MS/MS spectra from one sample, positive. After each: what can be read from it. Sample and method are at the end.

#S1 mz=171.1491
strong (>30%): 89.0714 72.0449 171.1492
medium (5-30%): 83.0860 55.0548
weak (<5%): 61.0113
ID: C9H19N2O+; most likely C9H18N2O as [M+H]+. No structure assigned. (p = 0.91). Observed at 61 s.
Structure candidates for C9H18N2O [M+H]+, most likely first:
  24% 3-Cyclohexyl-1,1-dimethylurea, CN(C)C(=O)NC1CCCCC1
  76% other
Peak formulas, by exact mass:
  55.0548 = C4H7+
  72.0449 = C3H6NO+ (C6H13N lost)
  83.0860 = C6H11+ (C3H8N2O lost)
  89.0714 = C3H9N2O+ (C6H10 lost)
  171.1492 = precursor

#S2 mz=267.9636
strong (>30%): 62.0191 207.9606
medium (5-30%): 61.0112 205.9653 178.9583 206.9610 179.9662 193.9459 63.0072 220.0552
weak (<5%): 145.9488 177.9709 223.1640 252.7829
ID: Not annotated. Observed at 65 s.

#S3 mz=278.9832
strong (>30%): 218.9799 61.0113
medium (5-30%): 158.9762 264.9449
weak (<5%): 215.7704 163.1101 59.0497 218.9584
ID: Not annotated. Observed at 65 s.

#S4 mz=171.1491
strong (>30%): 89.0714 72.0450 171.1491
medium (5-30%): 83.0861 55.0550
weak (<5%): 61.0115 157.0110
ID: C9H19N2O+; most likely C9H18N2O as [M+H]+. No structure assigned. (p = 0.90). Observed at 67 s.
Structure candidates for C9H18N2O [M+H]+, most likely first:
  24% 3-Cyclohexyl-1,1-dimethylurea, CN(C)C(=O)NC1CCCCC1
  76% other
Peak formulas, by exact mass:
  55.0550 = C4H7+
  72.0450 = C3H6NO+ (C6H13N lost)
  83.0861 = C6H11+ (C3H8N2O lost)
  89.0714 = C3H9N2O+ (C6H10 lost)
  171.1491 = precursor

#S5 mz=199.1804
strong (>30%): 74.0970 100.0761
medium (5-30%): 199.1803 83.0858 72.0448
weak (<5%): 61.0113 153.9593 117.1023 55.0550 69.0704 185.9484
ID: C11H23N2O+; most likely C11H22N2O as [M+H]+. No structure assigned. Class: Organic carbonic acids and derivatives. (p = 0.96). Observed at 67 s.
Structure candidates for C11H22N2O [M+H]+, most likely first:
  20% 3-cyclohexyl-1,1-diethylurea, CCN(CC)C(=O)NC1CCCCC1
  80% other
Peak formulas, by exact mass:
  72.0448 = C3H6NO+
  74.0970 = C4H12N+
  83.0858 = C6H11+
  100.0761 = C5H10NO+ (C6H13N lost)
  199.1803 = precursor

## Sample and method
Acquired on: Q Exactive HF
Run type: standard
Material: galinamide
Dose: 10 ug/mL
Dataset: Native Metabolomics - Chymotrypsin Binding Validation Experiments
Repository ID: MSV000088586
